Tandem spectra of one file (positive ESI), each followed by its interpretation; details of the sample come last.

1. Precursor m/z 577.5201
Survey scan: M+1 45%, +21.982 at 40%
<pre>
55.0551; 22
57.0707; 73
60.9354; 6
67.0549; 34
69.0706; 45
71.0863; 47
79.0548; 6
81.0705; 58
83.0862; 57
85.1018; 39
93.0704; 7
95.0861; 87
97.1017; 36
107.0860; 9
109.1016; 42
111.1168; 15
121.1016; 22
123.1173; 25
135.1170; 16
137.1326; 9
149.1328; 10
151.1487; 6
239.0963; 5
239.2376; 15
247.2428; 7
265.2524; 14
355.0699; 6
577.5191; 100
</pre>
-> Composition C37H69O4+; not identified further. Likely class: Glycerolipids. Estimated probability 1.00. Observed at 1005 s.
Peaks:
  55.0551 = C4H7+
  57.0707 = C4H9+
  67.0549 = C5H7+
  69.0706 = C5H9+
  71.0863 = C5H11+
  79.0548 = C6H7+
  81.0705 = C6H9+
  83.0862 = C6H11+
  85.1018 = C6H13+
  93.0704 = C7H9+
  95.0861 = C7H11+
  97.1017 = C7H13+
  107.0860 = C8H11+
  109.1016 = C8H13+
  111.1168 = C8H15+
  121.1016 = C9H13+
  123.1173 = C9H15+
  135.1170 = C10H15+
  137.1326 = C10H17+
  149.1328 = C11H17+
  151.1487 = C11H19+
  239.2376 = C16H31O+
  247.2428 = C18H31+
  265.2524 = C18H33O+
  577.5191 = C37H69O4+ precursor

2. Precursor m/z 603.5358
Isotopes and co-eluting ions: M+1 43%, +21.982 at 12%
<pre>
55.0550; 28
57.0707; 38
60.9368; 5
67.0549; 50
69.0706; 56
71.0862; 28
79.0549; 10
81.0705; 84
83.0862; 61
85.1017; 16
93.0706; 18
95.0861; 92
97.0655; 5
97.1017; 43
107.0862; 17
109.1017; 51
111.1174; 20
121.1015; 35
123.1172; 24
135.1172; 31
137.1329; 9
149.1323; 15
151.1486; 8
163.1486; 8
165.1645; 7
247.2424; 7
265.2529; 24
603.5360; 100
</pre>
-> Composition C39H71O4+; not identified further. Likely class: Glycerolipids. Estimated probability 1.00. Observed at 1010 s.
Peaks:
  55.0550 = C4H7+
  57.0707 = C4H9+
  67.0549 = C5H7+
  69.0706 = C5H9+
  71.0862 = C5H11+
  79.0549 = C6H7+
  81.0705 = C6H9+
  83.0862 = C6H11+
  85.1017 = C6H13+
  93.0706 = C7H9+
  95.0861 = C7H11+
  97.0655 = C6H9O+
  97.1017 = C7H13+
  107.0862 = C8H11+
  109.1017 = C8H13+
  111.1174 = C8H15+
  121.1015 = C9H13+
  123.1172 = C9H15+
  135.1172 = C10H15+
  137.1329 = C10H17+
  149.1323 = C11H17+
  151.1486 = C11H19+
  163.1486 = C12H19+
  165.1645 = C12H21+
  247.2424 = C18H31+
  265.2529 = C18H33O+
  603.5360 = C39H71O4+ precursor

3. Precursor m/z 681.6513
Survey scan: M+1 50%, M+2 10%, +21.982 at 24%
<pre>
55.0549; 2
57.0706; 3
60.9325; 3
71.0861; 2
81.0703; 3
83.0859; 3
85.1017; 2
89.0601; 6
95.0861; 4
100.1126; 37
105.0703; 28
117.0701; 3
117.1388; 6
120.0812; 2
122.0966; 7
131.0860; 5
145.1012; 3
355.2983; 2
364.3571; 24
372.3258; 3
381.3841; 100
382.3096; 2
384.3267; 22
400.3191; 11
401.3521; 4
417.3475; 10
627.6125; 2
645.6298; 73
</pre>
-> C42H85N2O4+; most likely C42H84N2O4 as [M+H]+. No structure assigned. Likely class: Fatty Acyls. Estimated probability 0.97. Observed at 1013 s.
Ranked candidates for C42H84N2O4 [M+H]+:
  CCCCCCC(O)CCCCCCCCCCC(=O)NCCCCCCNC(=O)CCCCCCCCCCC(O)CCCCCC (30%)
  other (70%)
Peaks:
  100.1126 = C6H14N+
  105.0703 = C8H9+
  117.1388 = C6H17N2+
  122.0966 = C8H12N+
  131.0860 = C10H11+
  381.3841 = C24H49N2O+
  645.6298 = C42H81N2O2+ loss of 2 H2O

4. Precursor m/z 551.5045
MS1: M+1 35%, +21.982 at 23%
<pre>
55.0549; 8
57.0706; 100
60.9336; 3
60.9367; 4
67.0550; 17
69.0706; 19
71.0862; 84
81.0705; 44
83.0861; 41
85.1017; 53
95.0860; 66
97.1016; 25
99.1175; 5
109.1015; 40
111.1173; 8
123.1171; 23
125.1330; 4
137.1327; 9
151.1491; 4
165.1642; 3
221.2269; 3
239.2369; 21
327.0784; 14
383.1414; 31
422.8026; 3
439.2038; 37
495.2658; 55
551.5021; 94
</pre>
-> The ion is best explained as C35H67O4+. Observed at 1003 s.
Peaks:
  55.0549 = C4H7+
  57.0706 = C4H9+
  67.0550 = C5H7+
  69.0706 = C5H9+
  71.0862 = C5H11+
  81.0705 = C6H9+
  83.0861 = C6H11+
  85.1017 = C6H13+
  95.0860 = C7H11+
  97.1016 = C7H13+
  99.1175 = C7H15+
  109.1015 = C8H13+
  111.1173 = C8H15+
  123.1171 = C9H15+
  125.1330 = C9H17+
  137.1327 = C10H17+
  239.2369 = C16H31O+
  551.5021 = C35H67O4+ precursor

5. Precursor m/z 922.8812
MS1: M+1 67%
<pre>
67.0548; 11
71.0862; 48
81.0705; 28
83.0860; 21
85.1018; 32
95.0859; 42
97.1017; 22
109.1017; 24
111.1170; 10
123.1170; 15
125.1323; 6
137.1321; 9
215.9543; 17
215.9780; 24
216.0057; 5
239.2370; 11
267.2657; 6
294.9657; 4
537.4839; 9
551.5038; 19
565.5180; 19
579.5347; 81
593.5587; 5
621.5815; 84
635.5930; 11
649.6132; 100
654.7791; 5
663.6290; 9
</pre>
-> Level 3: TG 55:0 | C58H112O6 | [M+NH4]+. Sum composition; the individual chains are not resolved. Observed at 1013 s.
Peaks:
  67.0548 = C5H7+
  71.0862 = C5H11+
  81.0705 = C6H9+
  83.0860 = C6H11+
  85.1018 = C6H13+
  95.0859 = C7H11+
  97.1017 = C7H13+
  109.1017 = C8H13+
  111.1170 = C8H15+
  123.1170 = C9H15+
  125.1323 = C9H17+
  137.1321 = C10H17+
  239.2370 = C16H31O+
  551.5038 = C35H67O4+
  579.5347 = C37H71O4+
  621.5815 = C40H77O4+
  649.6132 = C42H81O4+
  663.6290 = C43H83O4+

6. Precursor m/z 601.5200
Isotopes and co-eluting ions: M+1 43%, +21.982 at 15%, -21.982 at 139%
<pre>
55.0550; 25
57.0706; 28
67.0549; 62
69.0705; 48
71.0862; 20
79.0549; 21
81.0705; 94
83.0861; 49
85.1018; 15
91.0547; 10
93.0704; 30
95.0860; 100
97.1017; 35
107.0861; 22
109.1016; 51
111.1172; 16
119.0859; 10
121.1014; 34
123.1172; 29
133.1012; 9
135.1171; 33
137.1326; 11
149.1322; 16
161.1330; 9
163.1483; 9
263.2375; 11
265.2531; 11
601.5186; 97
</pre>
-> Composition C39H69O4+; not identified further. Likely class: Glycerolipids. Estimated probability 0.99. Observed at 1005 s.
Peaks:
  55.0550 = C4H7+
  57.0706 = C4H9+
  67.0549 = C5H7+
  69.0705 = C5H9+
  71.0862 = C5H11+
  79.0549 = C6H7+
  81.0705 = C6H9+
  83.0861 = C6H11+
  85.1018 = C6H13+
  91.0547 = C7H7+
  93.0704 = C7H9+
  95.0860 = C7H11+
  97.1017 = C7H13+
  107.0861 = C8H11+
  109.1016 = C8H13+
  111.1172 = C8H15+
  119.0859 = C9H11+
  121.1014 = C9H13+
  123.1172 = C9H15+
  133.1012 = C10H13+
  135.1171 = C10H15+
  137.1326 = C10H17+
  149.1322 = C11H17+
  161.1330 = C12H17+
  163.1483 = C12H19+
  263.2375 = C18H31O+
  265.2531 = C18H33O+
  601.5186 = C39H69O4+ precursor

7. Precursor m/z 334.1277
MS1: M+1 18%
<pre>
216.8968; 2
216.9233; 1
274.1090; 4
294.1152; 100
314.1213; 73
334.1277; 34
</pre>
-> Unassigned. Observed at 996 s.

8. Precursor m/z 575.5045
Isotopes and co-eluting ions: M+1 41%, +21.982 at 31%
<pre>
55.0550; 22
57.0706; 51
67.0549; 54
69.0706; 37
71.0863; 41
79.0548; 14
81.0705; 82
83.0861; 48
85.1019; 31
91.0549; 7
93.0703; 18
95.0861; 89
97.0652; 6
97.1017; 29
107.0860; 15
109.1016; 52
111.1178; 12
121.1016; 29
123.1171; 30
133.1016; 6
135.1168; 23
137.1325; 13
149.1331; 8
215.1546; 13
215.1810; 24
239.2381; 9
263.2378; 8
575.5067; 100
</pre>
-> Composition C37H67O4+; not identified further. Likely class: Glycerolipids. Estimated probability 1.00. Observed at 1009 s.
Peaks:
  55.0550 = C4H7+
  57.0706 = C4H9+
  67.0549 = C5H7+
  69.0706 = C5H9+
  71.0863 = C5H11+
  79.0548 = C6H7+
  81.0705 = C6H9+
  83.0861 = C6H11+
  85.1019 = C6H13+
  91.0549 = C7H7+
  93.0703 = C7H9+
  95.0861 = C7H11+
  97.0652 = C6H9O+
  97.1017 = C7H13+
  107.0860 = C8H11+
  109.1016 = C8H13+
  111.1178 = C8H15+
  121.1016 = C9H13+
  123.1171 = C9H15+
  133.1016 = C10H13+
  135.1168 = C10H15+
  137.1325 = C10H17+
  149.1331 = C11H17+
  215.1810 = C16H23+
  239.2381 = C16H31O+
  263.2378 = C18H31O+
  575.5067 = C37H67O4+ precursor

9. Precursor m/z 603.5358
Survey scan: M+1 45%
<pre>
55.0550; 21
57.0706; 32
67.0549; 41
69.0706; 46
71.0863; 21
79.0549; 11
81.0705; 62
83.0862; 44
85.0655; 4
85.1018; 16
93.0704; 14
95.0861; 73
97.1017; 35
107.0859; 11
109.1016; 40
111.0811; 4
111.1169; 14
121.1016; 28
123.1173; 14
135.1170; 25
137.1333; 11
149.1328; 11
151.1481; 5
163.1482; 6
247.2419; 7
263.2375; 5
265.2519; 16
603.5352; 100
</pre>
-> Composition C39H71O4+; not identified further. Likely class: Glycerolipids. Estimated probability 1.00. Observed at 998 s.
Peaks:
  55.0550 = C4H7+
  57.0706 = C4H9+
  67.0549 = C5H7+
  69.0706 = C5H9+
  71.0863 = C5H11+
  79.0549 = C6H7+
  81.0705 = C6H9+
  83.0862 = C6H11+
  85.0655 = C5H9O+
  85.1018 = C6H13+
  93.0704 = C7H9+
  95.0861 = C7H11+
  97.1017 = C7H13+
  107.0859 = C8H11+
  109.1016 = C8H13+
  111.0811 = C7H11O+
  111.1169 = C8H15+
  121.1016 = C9H13+
  123.1173 = C9H15+
  135.1170 = C10H15+
  137.1333 = C10H17+
  149.1328 = C11H17+
  151.1481 = C11H19+
  163.1482 = C12H19+
  263.2375 = C18H31O+
  603.5352 = C39H71O4+ precursor

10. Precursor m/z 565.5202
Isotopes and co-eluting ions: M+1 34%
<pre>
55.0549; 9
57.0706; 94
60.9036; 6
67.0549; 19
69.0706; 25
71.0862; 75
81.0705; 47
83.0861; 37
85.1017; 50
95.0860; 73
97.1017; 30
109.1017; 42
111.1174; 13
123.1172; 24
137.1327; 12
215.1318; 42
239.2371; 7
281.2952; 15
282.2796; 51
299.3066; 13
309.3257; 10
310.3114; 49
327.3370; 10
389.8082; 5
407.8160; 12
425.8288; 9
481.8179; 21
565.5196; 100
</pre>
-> Ion formula probably C36H69O4+. Observed at 999 s.
Peaks:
  55.0549 = C4H7+
  57.0706 = C4H9+
  67.0549 = C5H7+
  69.0706 = C5H9+
  71.0862 = C5H11+
  81.0705 = C6H9+
  83.0861 = C6H11+
  85.1017 = C6H13+
  95.0860 = C7H11+
  97.1017 = C7H13+
  109.1017 = C8H13+
  111.1174 = C8H15+
  123.1172 = C9H15+
  137.1327 = C10H17+
  239.2371 = C16H31O+
  565.5196 = C36H69O4+ precursor

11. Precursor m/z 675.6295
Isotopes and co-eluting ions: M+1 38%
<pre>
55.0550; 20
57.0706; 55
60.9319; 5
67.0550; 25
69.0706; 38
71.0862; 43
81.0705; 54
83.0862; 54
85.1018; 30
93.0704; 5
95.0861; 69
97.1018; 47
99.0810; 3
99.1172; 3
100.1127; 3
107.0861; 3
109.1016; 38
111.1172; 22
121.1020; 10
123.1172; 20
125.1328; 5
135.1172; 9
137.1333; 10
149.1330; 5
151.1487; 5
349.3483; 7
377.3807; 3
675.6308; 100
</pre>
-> Composition C44H83O4+; not identified further. Likely class: Glycerolipids. Estimated probability 0.92. Observed at 998 s.
Peaks:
  55.0550 = C4H7+
  57.0706 = C4H9+
  67.0550 = C5H7+
  69.0706 = C5H9+
  71.0862 = C5H11+
  81.0705 = C6H9+
  83.0862 = C6H11+
  85.1018 = C6H13+
  93.0704 = C7H9+
  95.0861 = C7H11+
  97.1018 = C7H13+
  99.0810 = C6H11O+
  99.1172 = C7H15+
  107.0861 = C8H11+
  109.1016 = C8H13+
  111.1172 = C8H15+
  121.1020 = C9H13+
  123.1172 = C9H15+
  125.1328 = C9H17+
  135.1172 = C10H15+
  137.1333 = C10H17+
  149.1330 = C11H17+
  151.1487 = C11H19+
  349.3483 = C24H45O+
  377.3807 = C26H49O+
  675.6308 = C44H83O4+ precursor

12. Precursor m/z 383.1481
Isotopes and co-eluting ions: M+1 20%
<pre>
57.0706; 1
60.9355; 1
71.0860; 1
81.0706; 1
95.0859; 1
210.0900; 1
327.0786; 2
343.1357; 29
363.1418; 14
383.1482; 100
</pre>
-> Unknown. Observed at 995 s.

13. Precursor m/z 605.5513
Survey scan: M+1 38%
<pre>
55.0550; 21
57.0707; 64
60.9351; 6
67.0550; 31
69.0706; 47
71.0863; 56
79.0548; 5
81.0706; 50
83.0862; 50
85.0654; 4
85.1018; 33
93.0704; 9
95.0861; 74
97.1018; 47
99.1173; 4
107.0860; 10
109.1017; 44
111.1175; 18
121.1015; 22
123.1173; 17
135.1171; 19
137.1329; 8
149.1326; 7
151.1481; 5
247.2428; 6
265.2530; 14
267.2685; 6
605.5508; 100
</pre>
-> Composition C39H73O4+; not identified further. Likely class: Glycerolipids. Estimated probability 1.00. Observed at 1021 s.
Peaks:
  55.0550 = C4H7+
  57.0707 = C4H9+
  67.0550 = C5H7+
  69.0706 = C5H9+
  71.0863 = C5H11+
  79.0548 = C6H7+
  81.0706 = C6H9+
  83.0862 = C6H11+
  85.0654 = C5H9O+
  85.1018 = C6H13+
  93.0704 = C7H9+
  95.0861 = C7H11+
  97.1018 = C7H13+
  99.1173 = C7H15+
  107.0860 = C8H11+
  109.1017 = C8H13+
  111.1175 = C8H15+
  121.1015 = C9H13+
  123.1173 = C9H15+
  135.1171 = C10H15+
  137.1329 = C10H17+
  149.1326 = C11H17+
  151.1481 = C11H19+
  247.2428 = C18H31+
  265.2530 = C18H33O+
  267.2685 = C18H35O+
  605.5508 = C39H73O4+ precursor

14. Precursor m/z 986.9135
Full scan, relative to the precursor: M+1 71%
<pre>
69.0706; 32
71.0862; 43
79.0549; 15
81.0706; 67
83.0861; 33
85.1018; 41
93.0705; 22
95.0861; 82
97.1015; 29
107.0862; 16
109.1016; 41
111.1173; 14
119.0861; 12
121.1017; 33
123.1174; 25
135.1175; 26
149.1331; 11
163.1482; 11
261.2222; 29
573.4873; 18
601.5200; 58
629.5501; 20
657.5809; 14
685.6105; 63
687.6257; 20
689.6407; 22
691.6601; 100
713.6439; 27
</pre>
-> Lipid: TG 60:3 (C63H116O6, [M+NH4]+). Observed at 1002 s.
Peaks:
  69.0706 = C5H9+
  71.0862 = C5H11+
  79.0549 = C6H7+
  81.0706 = C6H9+
  83.0861 = C6H11+
  85.1018 = C6H13+
  93.0705 = C7H9+
  95.0861 = C7H11+
  97.1015 = C7H13+
  107.0862 = C8H11+
  109.1016 = C8H13+
  111.1173 = C8H15+
  119.0861 = C9H11+
  121.1017 = C9H13+
  123.1174 = C9H15+
  135.1175 = C10H15+
  149.1331 = C11H17+
  163.1482 = C12H19+
  261.2222 = C18H29O+
  601.5200 = C39H69O4+
  629.5501 = C41H73O4+
  691.6601 = C45H87O4+
  713.6439 = C47H85O4+

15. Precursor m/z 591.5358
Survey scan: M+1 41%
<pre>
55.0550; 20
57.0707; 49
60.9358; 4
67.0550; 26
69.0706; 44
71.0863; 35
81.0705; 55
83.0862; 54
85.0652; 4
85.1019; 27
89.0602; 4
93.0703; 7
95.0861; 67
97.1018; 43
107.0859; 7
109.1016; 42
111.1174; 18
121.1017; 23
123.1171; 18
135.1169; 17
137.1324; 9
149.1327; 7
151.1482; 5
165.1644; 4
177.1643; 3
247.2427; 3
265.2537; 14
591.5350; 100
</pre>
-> Composition C38H71O4+; not identified further. Likely class: Glycerolipids. Estimated probability 1.00. Observed at 999 s.
Peaks:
  55.0550 = C4H7+
  57.0707 = C4H9+
  67.0550 = C5H7+
  69.0706 = C5H9+
  71.0863 = C5H11+
  81.0705 = C6H9+
  83.0862 = C6H11+
  85.0652 = C5H9O+
  85.1019 = C6H13+
  93.0703 = C7H9+
  95.0861 = C7H11+
  97.1018 = C7H13+
  107.0859 = C8H11+
  109.1016 = C8H13+
  111.1174 = C8H15+
  121.1017 = C9H13+
  123.1171 = C9H15+
  135.1169 = C10H15+
  137.1324 = C10H17+
  149.1327 = C11H17+
  151.1482 = C11H19+
  165.1644 = C12H21+
  177.1643 = C13H21+
  247.2427 = C18H31+
  265.2537 = C18H33O+
  591.5350 = C38H71O4+ precursor

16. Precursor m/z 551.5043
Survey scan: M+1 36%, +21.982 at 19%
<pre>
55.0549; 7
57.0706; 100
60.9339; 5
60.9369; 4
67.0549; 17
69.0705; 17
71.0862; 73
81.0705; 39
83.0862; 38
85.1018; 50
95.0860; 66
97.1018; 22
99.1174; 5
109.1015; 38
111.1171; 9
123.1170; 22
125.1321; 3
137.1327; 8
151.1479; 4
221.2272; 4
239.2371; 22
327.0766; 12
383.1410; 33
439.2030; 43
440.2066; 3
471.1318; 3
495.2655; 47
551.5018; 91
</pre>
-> Formula only (level 4): ion C35H67O4+; adduct uncertain. Observed at 1016 s.
Peaks:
  55.0549 = C4H7+
  57.0706 = C4H9+
  67.0549 = C5H7+
  69.0705 = C5H9+
  71.0862 = C5H11+
  81.0705 = C6H9+
  83.0862 = C6H11+
  85.1018 = C6H13+
  95.0860 = C7H11+
  97.1018 = C7H13+
  99.1174 = C7H15+
  109.1015 = C8H13+
  111.1171 = C8H15+
  123.1170 = C9H15+
  137.1327 = C10H17+
  151.1479 = C11H19+
  239.2371 = C16H31O+
  551.5018 = C35H67O4+ precursor

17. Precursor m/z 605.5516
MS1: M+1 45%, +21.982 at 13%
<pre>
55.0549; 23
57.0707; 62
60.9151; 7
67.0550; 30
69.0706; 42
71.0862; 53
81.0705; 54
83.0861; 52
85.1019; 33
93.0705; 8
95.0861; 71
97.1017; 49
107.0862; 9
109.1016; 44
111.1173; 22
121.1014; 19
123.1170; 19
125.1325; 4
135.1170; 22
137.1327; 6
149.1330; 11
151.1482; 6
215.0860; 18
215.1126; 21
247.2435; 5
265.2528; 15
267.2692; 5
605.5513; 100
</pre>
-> Composition C39H73O4+; not identified further. Likely class: Glycerolipids. Estimated probability 1.00. Observed at 1010 s.
Peaks:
  55.0549 = C4H7+
  57.0707 = C4H9+
  67.0550 = C5H7+
  69.0706 = C5H9+
  71.0862 = C5H11+
  81.0705 = C6H9+
  83.0861 = C6H11+
  85.1019 = C6H13+
  93.0705 = C7H9+
  95.0861 = C7H11+
  97.1017 = C7H13+
  107.0862 = C8H11+
  109.1016 = C8H13+
  111.1173 = C8H15+
  121.1014 = C9H13+
  123.1170 = C9H15+
  125.1325 = C9H17+
  135.1170 = C10H15+
  137.1327 = C10H17+
  149.1330 = C11H17+
  151.1482 = C11H19+
  247.2435 = C18H31+
  265.2528 = C18H33O+
  267.2692 = C18H35O+
  605.5513 = C39H73O4+ precursor

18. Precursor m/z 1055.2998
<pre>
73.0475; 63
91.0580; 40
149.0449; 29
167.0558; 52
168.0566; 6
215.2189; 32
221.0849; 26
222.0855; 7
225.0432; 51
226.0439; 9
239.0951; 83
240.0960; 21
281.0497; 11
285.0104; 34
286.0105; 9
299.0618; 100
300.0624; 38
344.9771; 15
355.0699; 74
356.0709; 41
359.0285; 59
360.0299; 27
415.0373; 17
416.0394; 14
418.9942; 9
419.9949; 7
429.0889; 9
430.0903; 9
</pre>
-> Unassigned. Observed at 1012 s.

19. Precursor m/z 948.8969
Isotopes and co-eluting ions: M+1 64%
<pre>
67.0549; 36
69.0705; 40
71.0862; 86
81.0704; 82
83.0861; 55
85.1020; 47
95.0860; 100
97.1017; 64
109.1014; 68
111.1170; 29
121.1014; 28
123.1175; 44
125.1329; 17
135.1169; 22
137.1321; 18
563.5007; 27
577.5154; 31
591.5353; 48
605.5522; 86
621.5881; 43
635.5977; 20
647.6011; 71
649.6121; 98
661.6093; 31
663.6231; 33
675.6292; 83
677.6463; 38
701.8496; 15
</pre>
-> Lipid: TG 57:1 (C60H114O6, [M+NH4]+). Observed at 1013 s.
Peaks:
  67.0549 = C5H7+
  69.0705 = C5H9+
  71.0862 = C5H11+
  81.0704 = C6H9+
  83.0861 = C6H11+
  85.1020 = C6H13+
  95.0860 = C7H11+
  97.1017 = C7H13+
  109.1014 = C8H13+
  111.1170 = C8H15+
  121.1014 = C9H13+
  123.1175 = C9H15+
  125.1329 = C9H17+
  135.1169 = C10H15+
  137.1321 = C10H17+
  591.5353 = C38H71O4+
  605.5522 = C39H73O4+
  635.5977 = C41H79O4+
  647.6011 = C42H79O4+
  675.6292 = C44H83O4+
  677.6463 = C44H85O4+

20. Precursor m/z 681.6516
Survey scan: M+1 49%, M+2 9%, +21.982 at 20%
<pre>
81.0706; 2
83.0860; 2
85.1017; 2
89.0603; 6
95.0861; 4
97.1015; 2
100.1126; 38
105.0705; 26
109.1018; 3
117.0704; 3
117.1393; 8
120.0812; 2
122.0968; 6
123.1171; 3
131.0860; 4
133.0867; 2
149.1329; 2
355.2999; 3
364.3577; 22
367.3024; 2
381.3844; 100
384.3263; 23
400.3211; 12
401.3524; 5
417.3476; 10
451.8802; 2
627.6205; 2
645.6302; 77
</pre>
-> C42H85N2O4+; most likely C42H84N2O4 as [M+H]+. No structure assigned. Likely class: Fatty Acyls. Estimated probability 0.97. Observed at 1001 s.
Ranked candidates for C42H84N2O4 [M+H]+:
  CCCCCCC(O)CCCCCCCCCCC(=O)NCCCCCCNC(=O)CCCCCCCCCCC(O)CCCCCC (30%)
  other (70%)
Peaks:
  95.0861 = C7H11+
  100.1126 = C6H14N+
  105.0705 = C8H9+
  117.1393 = C6H17N2+
  122.0968 = C8H12N+
  131.0860 = C10H11+
  364.3577 = C24H46NO+
  381.3844 = C24H49N2O+
  645.6302 = C42H81N2O2+ loss of 2 H2O

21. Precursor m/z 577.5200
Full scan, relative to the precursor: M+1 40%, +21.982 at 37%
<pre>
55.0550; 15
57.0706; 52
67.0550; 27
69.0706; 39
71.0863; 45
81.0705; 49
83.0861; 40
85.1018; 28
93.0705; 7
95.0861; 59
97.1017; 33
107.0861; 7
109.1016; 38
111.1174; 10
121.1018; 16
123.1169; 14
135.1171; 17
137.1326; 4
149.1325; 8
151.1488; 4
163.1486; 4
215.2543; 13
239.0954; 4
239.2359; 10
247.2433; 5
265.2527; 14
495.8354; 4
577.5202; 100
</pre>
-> Composition C37H69O4+; not identified further. Likely class: Glycerolipids. Estimated probability 1.00. Observed at 1016 s.
Peaks:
  55.0550 = C4H7+
  57.0706 = C4H9+
  67.0550 = C5H7+
  69.0706 = C5H9+
  71.0863 = C5H11+
  81.0705 = C6H9+
  83.0861 = C6H11+
  85.1018 = C6H13+
  93.0705 = C7H9+
  95.0861 = C7H11+
  97.1017 = C7H13+
  107.0861 = C8H11+
  109.1016 = C8H13+
  111.1174 = C8H15+
  121.1018 = C9H13+
  123.1169 = C9H15+
  135.1171 = C10H15+
  137.1326 = C10H17+
  149.1325 = C11H17+
  151.1488 = C11H19+
  163.1486 = C12H19+
  247.2433 = C18H31+
  265.2527 = C18H33O+
  577.5202 = C37H69O4+ precursor

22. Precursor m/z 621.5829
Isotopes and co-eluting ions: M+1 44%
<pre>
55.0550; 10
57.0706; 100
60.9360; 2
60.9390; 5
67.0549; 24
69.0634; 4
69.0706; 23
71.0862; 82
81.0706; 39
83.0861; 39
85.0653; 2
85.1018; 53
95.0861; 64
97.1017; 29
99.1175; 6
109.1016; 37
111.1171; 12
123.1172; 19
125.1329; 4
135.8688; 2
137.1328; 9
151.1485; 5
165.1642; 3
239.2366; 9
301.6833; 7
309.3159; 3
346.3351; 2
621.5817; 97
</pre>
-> Composition C40H77O4+; not identified further. Likely class: Glycerolipids. Estimated probability 1.00. Observed at 1006 s.
Peaks:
  55.0550 = C4H7+
  57.0706 = C4H9+
  67.0549 = C5H7+
  69.0706 = C5H9+
  71.0862 = C5H11+
  81.0706 = C6H9+
  83.0861 = C6H11+
  85.1018 = C6H13+
  95.0861 = C7H11+
  97.1017 = C7H13+
  99.1175 = C7H15+
  109.1016 = C8H13+
  111.1171 = C8H15+
  123.1172 = C9H15+
  137.1328 = C10H17+
  151.1485 = C11H19+
  621.5817 = C40H77O4+ precursor

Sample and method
Species: Danio rerio
Instrument: Thermo Q Exactive HF-X Orbitrap
Preparation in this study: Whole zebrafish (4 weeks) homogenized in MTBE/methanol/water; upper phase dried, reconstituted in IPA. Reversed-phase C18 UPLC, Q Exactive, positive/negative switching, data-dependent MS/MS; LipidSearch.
Method: reversed phase C18, positive/negative switching, lipidomics
Time: 4 weeks
Material: muscle
Genotype: wild type
Sample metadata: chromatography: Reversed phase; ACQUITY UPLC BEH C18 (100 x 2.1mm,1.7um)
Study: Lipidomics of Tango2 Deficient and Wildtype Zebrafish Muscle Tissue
